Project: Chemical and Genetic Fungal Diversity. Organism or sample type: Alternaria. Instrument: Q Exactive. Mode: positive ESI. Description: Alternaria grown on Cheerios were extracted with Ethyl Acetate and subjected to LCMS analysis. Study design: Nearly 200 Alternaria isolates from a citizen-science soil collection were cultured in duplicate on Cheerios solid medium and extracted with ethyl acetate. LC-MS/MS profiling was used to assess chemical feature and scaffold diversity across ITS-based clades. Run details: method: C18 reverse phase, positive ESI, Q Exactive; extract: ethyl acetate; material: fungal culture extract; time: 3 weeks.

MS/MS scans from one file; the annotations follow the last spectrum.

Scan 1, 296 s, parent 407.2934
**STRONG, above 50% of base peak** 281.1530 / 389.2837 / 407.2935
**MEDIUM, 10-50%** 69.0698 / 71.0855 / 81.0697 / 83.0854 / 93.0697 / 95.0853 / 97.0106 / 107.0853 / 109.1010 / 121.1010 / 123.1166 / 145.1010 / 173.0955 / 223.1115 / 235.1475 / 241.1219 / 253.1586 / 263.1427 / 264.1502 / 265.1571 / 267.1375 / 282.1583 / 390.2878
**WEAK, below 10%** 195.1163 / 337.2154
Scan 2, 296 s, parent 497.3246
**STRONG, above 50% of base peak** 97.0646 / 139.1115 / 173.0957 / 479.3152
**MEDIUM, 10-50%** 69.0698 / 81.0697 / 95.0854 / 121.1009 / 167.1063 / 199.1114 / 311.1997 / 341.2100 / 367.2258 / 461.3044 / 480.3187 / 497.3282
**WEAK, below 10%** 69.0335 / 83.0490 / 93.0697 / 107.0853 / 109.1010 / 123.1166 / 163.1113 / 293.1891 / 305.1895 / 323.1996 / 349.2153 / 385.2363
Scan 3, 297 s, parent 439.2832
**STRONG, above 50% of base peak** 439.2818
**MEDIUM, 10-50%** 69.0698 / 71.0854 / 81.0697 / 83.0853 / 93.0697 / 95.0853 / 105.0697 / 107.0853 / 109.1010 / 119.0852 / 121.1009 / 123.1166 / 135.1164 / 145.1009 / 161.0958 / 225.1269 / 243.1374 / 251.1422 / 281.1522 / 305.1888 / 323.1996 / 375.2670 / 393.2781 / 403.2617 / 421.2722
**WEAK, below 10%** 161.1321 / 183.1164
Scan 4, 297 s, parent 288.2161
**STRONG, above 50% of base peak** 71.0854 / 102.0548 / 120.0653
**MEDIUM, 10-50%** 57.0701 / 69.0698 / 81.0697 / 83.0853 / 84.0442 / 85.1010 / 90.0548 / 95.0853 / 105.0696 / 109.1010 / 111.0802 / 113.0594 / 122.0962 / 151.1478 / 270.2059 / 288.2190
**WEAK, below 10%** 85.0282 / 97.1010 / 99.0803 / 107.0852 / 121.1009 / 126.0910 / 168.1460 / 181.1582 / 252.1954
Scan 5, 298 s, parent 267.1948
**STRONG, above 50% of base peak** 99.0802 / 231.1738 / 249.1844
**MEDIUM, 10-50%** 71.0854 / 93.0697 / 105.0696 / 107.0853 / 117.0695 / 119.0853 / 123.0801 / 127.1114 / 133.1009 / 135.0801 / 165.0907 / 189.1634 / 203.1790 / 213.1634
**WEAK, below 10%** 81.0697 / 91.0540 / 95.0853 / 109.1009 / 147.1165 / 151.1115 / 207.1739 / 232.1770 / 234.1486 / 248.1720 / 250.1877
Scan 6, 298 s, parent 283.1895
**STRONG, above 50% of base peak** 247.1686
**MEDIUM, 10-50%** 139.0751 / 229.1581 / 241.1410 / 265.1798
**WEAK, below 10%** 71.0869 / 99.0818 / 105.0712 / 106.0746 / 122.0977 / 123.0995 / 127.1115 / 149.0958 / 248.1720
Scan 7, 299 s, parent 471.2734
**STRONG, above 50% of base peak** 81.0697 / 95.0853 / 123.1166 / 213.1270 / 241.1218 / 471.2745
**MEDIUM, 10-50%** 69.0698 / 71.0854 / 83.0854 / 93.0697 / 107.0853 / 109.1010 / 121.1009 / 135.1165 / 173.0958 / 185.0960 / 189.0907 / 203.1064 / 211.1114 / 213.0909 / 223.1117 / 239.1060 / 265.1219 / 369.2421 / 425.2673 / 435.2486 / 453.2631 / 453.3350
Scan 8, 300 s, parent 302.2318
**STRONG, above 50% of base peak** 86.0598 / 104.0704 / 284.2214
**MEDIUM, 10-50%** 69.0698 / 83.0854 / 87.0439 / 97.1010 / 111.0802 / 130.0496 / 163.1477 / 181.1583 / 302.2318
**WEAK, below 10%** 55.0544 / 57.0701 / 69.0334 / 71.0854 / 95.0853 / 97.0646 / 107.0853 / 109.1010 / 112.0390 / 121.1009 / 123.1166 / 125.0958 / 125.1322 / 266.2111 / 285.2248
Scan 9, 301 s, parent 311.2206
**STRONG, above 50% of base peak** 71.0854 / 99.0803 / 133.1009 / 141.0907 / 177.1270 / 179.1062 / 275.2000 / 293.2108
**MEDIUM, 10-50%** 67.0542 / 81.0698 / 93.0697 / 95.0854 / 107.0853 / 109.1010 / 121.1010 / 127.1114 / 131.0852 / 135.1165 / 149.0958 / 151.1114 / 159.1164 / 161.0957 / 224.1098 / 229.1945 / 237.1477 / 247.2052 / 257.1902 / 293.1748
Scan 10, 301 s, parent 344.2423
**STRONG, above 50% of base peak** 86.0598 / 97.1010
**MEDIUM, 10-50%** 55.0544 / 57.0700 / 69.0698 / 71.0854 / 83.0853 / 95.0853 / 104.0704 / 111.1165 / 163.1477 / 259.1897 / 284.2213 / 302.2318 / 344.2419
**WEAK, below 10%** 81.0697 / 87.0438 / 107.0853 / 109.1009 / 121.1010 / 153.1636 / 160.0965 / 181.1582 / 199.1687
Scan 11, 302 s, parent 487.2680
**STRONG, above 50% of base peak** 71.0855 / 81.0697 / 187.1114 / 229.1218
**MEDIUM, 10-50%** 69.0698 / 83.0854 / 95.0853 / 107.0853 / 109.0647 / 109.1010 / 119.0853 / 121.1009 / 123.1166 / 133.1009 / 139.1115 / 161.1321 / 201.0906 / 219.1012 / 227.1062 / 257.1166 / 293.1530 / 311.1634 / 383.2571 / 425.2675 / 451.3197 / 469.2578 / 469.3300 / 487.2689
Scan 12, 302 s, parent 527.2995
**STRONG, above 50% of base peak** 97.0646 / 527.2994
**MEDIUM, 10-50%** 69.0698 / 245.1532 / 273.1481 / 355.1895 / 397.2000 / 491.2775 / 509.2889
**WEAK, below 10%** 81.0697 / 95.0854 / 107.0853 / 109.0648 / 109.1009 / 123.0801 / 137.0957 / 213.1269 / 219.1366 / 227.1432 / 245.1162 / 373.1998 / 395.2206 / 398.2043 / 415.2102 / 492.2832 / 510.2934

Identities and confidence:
1 (407.2934): Best ion formula, uncertain: C28H39O2+. Confidence 0.78.
Assigned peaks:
- 69.0698: C5H9+
- 71.0855: C5H11+
- 81.0697: C6H9+
- 83.0854: C6H11+
- 93.0697: C7H9+
- 95.0853: C7H11+
- 107.0853: C8H11+
- 109.1010: C8H13+
- 123.1166: C9H15+
- 145.1010: C11H13+
- 173.0955: C12H13O+
- 195.1163: C15H15+
- 223.1115: C16H15O+ (loss of C12H24O)
- 235.1475: C18H19+ (loss of C10H20O2)
- 241.1219: C16H17O2+ (loss of C12H22)
- 253.1586: C18H21O+ (loss of C10H18O)
- 263.1427: C19H19O+ (loss of C9H20O)
- 264.1502: C19H20O+•
- 265.1571: C19H21O+ (loss of C9H18O)
- 267.1375: C18H19O2+ (loss of C10H20)
- 281.1530: C19H21O2+ (loss of C9H18)
- 337.2154: C23H29O2+ (loss of C5H10)
- 389.2837: C28H37O+ (loss of H2O)
- 407.2935: C28H39O2+ (precursor)
2 (497.3246): Composition C31H45O5+; not identified further.
Assigned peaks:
- 69.0335: C4H5O+
- 69.0698: C5H9+
- 81.0697: C6H9+
- 83.0490: C5H7O+
- 93.0697: C7H9+
- 95.0854: C7H11+
- 97.0646: C6H9O+
- 107.0853: C8H11+
- 109.1010: C8H13+
- 123.1166: C9H15+
- 139.1115: C9H15O+
- 163.1113: C11H15O+
- 167.1063: C10H15O2+
- 173.0957: C12H13O+
- 199.1114: C14H15O+
- 293.1891: C21H25O+
- 305.1895: C22H25O+ (loss of C9H20O4)
- 311.1997: C21H27O2+ (loss of C10H18O3)
- 323.1996: C22H27O2+ (loss of C9H18O3)
- 341.2100: C22H29O3+ (loss of C9H16O2)
- 349.2153: C24H29O2+ (loss of C7H16O3)
- 367.2258: C24H31O3+ (loss of C7H14O2)
- 385.2363: C24H33O4+ (loss of C7H12O)
- 461.3044: C31H41O3+ (loss of 2 H2O)
- 479.3152: C31H43O4+ (loss of H2O)
- 497.3282: C31H45O5+ (precursor)
3 (439.2832): Composition C28H39O4+; not identified further. Confidence 1.00.
Assigned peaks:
- 69.0698: C5H9+
- 71.0854: C5H11+
- 81.0697: C6H9+
- 83.0853: C6H11+
- 93.0697: C7H9+
- 95.0853: C7H11+
- 105.0697: C8H9+
- 107.0853: C8H11+
- 109.1010: C8H13+
- 119.0852: C9H11+
- 123.1166: C9H15+
- 135.1164: C10H15+
- 145.1009: C11H13+
- 161.0958: C11H13O+
- 161.1321: C12H17+
- 183.1164: C14H15+
- 225.1269: C16H17O+
- 243.1374: C16H19O2+ (loss of C12H20O2)
- 251.1422: C18H19O+ (loss of C10H20O3)
- 281.1522: C19H21O2+ (loss of C9H18O2)
- 305.1888: C22H25O+ (loss of C6H14O3)
- 323.1996: C22H27O2+ (loss of C6H12O2)
- 375.2670: C27H35O+ (loss of CH2O2 + H2O)
- 393.2781: C27H37O2+ (loss of CH2O2)
- 403.2617: C28H35O2+ (loss of 2 H2O)
- 421.2722: C28H37O3+ (loss of H2O)
- 439.2818: C28H39O4+ (precursor)
4 (288.2161): Composition C15H30NO4+; not identified further. Likely class: Carboxylic acids and derivatives.
Assigned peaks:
- 57.0701: C4H9+
- 69.0698: C5H9+
- 71.0854: C5H11+
- 81.0697: C6H9+
- 83.0853: C6H11+
- 84.0442: C4H6NO+
- 85.0282: C4H5O2+
- 85.1010: C6H13+
- 90.0548: C3H8NO2+ (loss of C12H22O2)
- 95.0853: C7H11+ (loss of C8H19NO4)
- 97.1010: C7H13+ (loss of C8H17NO4)
- 99.0803: C6H11O+ (loss of C9H19NO3)
- 102.0548: C4H8NO2+ (loss of C11H22O2)
- 105.0696: C8H9+ (loss of C7H21NO4)
- 107.0852: C8H11+ (loss of C7H19NO4)
- 109.1010: C8H13+ (loss of C7H17NO4)
- 111.0802: C7H11O+ (loss of C8H19NO3)
- 113.0594: C6H9O2+ (loss of C9H21NO2)
- 120.0653: C4H10NO3+ (loss of C11H20O)
- 122.0962: C8H12N+ (loss of C7H18O4)
- 126.0910: C7H12NO+ (loss of C8H18O3)
- 151.1478: C11H19+ (loss of C4H11NO4)
- 181.1582: C12H21O+ (loss of C3H9NO3)
- 252.1954: C15H26NO2+ (loss of 2 H2O)
- 270.2059: C15H28NO3+ (loss of H2O)
- 288.2190: C15H30NO4+ (precursor)
5 (267.1948): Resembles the [M+H]+ spectrum of FA 18:2;O (m/z 297.2424); the precursor differs by -C2H6. Likely C16H26O3, observed as [M+H]+. Treat the relationship as a lead only.
Assigned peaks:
- 81.0697: C6H9+ (loss of C10H18O3)
- 91.0540: C7H7+ (loss of C9H20O3)
- 93.0697: C7H9+ (loss of C9H18O3)
- 95.0853: C7H11+ (loss of C9H16O3)
- 99.0802: C6H11O+ (loss of C10H16O2)
- 105.0696: C8H9+ (loss of C8H18O3)
- 107.0853: C8H11+ (loss of C8H16O3)
- 109.1009: C8H13+ (loss of C8H14O3)
- 117.0695: C9H9+ (loss of C7H18O3)
- 119.0853: C9H11+ (loss of C7H16O3)
- 123.0801: C8H11O+ (loss of C8H16O2)
- 127.1114: C8H15O+ (loss of C8H12O2)
- 133.1009: C10H13+ (loss of C6H14O3)
- 135.0801: C9H11O+ (loss of C7H16O2)
- 147.1165: C11H15+ (loss of C5H12O3)
- 151.1115: C10H15O+ (loss of C6H12O2)
- 165.0907: C10H13O2+ (loss of C6H14O)
- 203.1790: C15H23+ (loss of CH2O2 + H2O)
- 213.1634: C16H21+ (loss of 3 H2O)
- 231.1738: C16H23O+ (loss of 2 H2O)
- 249.1844: C16H25O2+ (loss of H2O)
6 (283.1895): Composition C16H27O4+; not identified further.
Assigned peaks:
- 127.1115: C8H15O+ (loss of C8H12O3)
- 139.0751: C8H11O2+ (loss of C8H16O2)
- 149.0958: C10H13O+ (loss of C6H14O3)
- 229.1581: C16H21O+ (loss of 3 H2O)
- 247.1686: C16H23O2+ (loss of 2 H2O)
- 265.1798: C16H25O3+ (loss of H2O)
7 (471.2734): Composition C28H39O6+; not identified further. Confidence 0.99.
Assigned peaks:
- 69.0698: C5H9+
- 71.0854: C5H11+
- 81.0697: C6H9+
- 83.0854: C6H11+
- 93.0697: C7H9+
- 95.0853: C7H11+
- 107.0853: C8H11+
- 109.1010: C8H13+
- 123.1166: C9H15+
- 135.1165: C10H15+
- 173.0958: C12H13O+
- 185.0960: C13H13O+
- 189.0907: C12H13O2+
- 203.1064: C13H15O2+
- 211.1114: C15H15O+
- 213.0909: C14H13O2+
- 213.1270: C15H17O+
- 223.1117: C16H15O+
- 239.1060: C16H15O2+
- 241.1218: C16H17O2+
- 265.1219: C18H17O2+
- 369.2421: C24H33O3+ (loss of C4H6O3)
- 425.2673: C27H37O4+ (loss of CH2O2)
- 453.2631: C28H37O5+ (loss of H2O)
- 471.2745: C28H39O6+ (precursor)
8 (302.2318): Ion C16H32NO4+, likely [M+H]+ of C16H31NO4; structure open. Likely class: Carboxylic acids and derivatives.
Assigned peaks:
- 55.0544: C4H7+
- 57.0701: C4H9+
- 69.0334: C4H5O+
- 69.0698: C5H9+
- 71.0854: C5H11+
- 83.0854: C6H11+
- 86.0598: C4H8NO+
- 87.0439: C4H7O2+
- 95.0853: C7H11+
- 97.0646: C6H9O+
- 97.1010: C7H13+
- 104.0704: C4H10NO2+ (loss of C12H22O2)
- 107.0853: C8H11+ (loss of C8H21NO4)
- 109.1010: C8H13+ (loss of C8H19NO4)
- 111.0802: C7H11O+ (loss of C9H21NO3)
- 112.0390: C5H6NO2+ (loss of C11H26O2)
- 123.1166: C9H15+ (loss of C7H17NO4)
- 125.0958: C8H13O+ (loss of C8H19NO3)
- 125.1322: C9H17+ (loss of C7H15NO4)
- 130.0496: C5H8NO3+ (loss of C11H24O)
- 163.1477: C12H19+ (loss of C4H13NO4)
- 181.1583: C12H21O+ (loss of C4H11NO3)
- 266.2111: C16H28NO2+ (loss of 2 H2O)
- 284.2214: C16H30NO3+ (loss of H2O)
- 302.2318: C16H32NO4+ (precursor)
9 (311.2206): Level 3: related to FA 18:2;O, with +O -H2 (+13.9793 Da). That gives C18H30O4 ([M+H]+). The scaffold is a hypothesis.
Assigned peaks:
- 67.0542: C5H7+
- 71.0854: C5H11+
- 81.0698: C6H9+
- 93.0697: C7H9+
- 95.0854: C7H11+
- 99.0803: C6H11O+
- 107.0853: C8H11+
- 109.1010: C8H13+
- 127.1114: C8H15O+ (loss of C10H16O3)
- 131.0852: C10H11+ (loss of C8H20O4)
- 133.1009: C10H13+ (loss of C8H18O4)
- 135.1165: C10H15+ (loss of C8H16O4)
- 141.0907: C8H13O2+ (loss of C10H18O2)
- 149.0958: C10H13O+ (loss of C8H18O3)
- 151.1114: C10H15O+ (loss of C8H16O3)
- 161.0957: C11H13O+ (loss of C7H18O3)
- 177.1270: C12H17O+ (loss of C6H14O3)
- 179.1062: C11H15O2+ (loss of C7H16O2)
- 247.2052: C17H27O+ (loss of CH2O2 + H2O)
- 257.1902: C18H25O+ (loss of 3 H2O)
- 275.2000: C18H27O2+ (loss of 2 H2O)
- 293.2108: C18H29O3+ (loss of H2O)
10 (344.2423): Composition C18H34NO5+; not identified further. Likely class: Carboxylic acids and derivatives. Confidence 1.00.
Assigned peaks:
- 55.0544: C4H7+
- 57.0700: C4H9+
- 69.0698: C5H9+
- 71.0854: C5H11+
- 81.0697: C6H9+
- 83.0853: C6H11+
- 86.0598: C4H8NO+
- 87.0438: C4H7O2+
- 95.0853: C7H11+
- 97.1010: C7H13+
- 104.0704: C4H10NO2+
- 107.0853: C8H11+
- 109.1009: C8H13+
- 111.1165: C8H15+
- 153.1636: C11H21+ (loss of C7H13NO5)
- 160.0965: C7H14NO3+ (loss of C11H20O2)
- 163.1477: C12H19+ (loss of C6H15NO5)
- 181.1582: C12H21O+ (loss of C6H13NO4)
- 199.1687: C12H23O2+ (loss of C6H11NO3)
- 259.1897: C14H27O4+ (loss of C4H7NO)
- 284.2213: C16H30NO3+ (loss of C2H4O2)
- 302.2318: C16H32NO4+ (loss of C2H2O)
- 344.2419: C18H34NO5+ (precursor)
11 (487.2680): Composition C28H39O7+; not identified further. Confidence 0.99.
Assigned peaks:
- 69.0698: C5H9+
- 71.0855: C5H11+
- 81.0697: C6H9+
- 83.0854: C6H11+
- 95.0853: C7H11+
- 107.0853: C8H11+
- 109.0647: C7H9O+
- 109.1010: C8H13+
- 119.0853: C9H11+
- 123.1166: C9H15+
- 133.1009: C10H13+
- 139.1115: C9H15O+
- 161.1321: C12H17+
- 187.1114: C13H15O+
- 201.0906: C13H13O2+
- 219.1012: C13H15O3+
- 227.1062: C15H15O2+
- 229.1218: C15H17O2+
- 257.1166: C16H17O3+
- 293.1530: C20H21O2+ (loss of C8H18O5)
- 311.1634: C20H23O3+ (loss of C8H16O4)
- 383.2571: C25H35O3+ (loss of C3H4O4)
- 425.2675: C27H37O4+ (loss of CH2O3)
- 469.2578: C28H37O6+ (loss of H2O)
- 487.2689: C28H39O7+ (precursor)
12 (527.2995): Composition C31H43O7+; not identified further. Confidence 0.98.
Assigned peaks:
- 69.0698: C5H9+
- 81.0697: C6H9+
- 95.0854: C7H11+
- 97.0646: C6H9O+
- 107.0853: C8H11+
- 109.0648: C7H9O+
- 109.1009: C8H13+
- 123.0801: C8H11O+
- 137.0957: C9H13O+
- 213.1269: C15H17O+
- 219.1366: C14H19O2+
- 227.1432: C16H19O+
- 245.1162: C15H17O3+
- 245.1532: C16H21O2+
- 273.1481: C17H21O3+
- 355.1895: C22H27O4+ (loss of C9H16O3)
- 373.1998: C22H29O5+ (loss of C9H14O2)
- 395.2206: C25H31O4+ (loss of C6H12O3)
- 397.2000: C24H29O5+ (loss of C7H14O2)
- 415.2102: C24H31O6+ (loss of C7H12O)
- 491.2775: C31H39O5+ (loss of 2 H2O)
- 509.2889: C31H41O6+ (loss of H2O)
- 527.2994: C31H43O7+ (precursor)
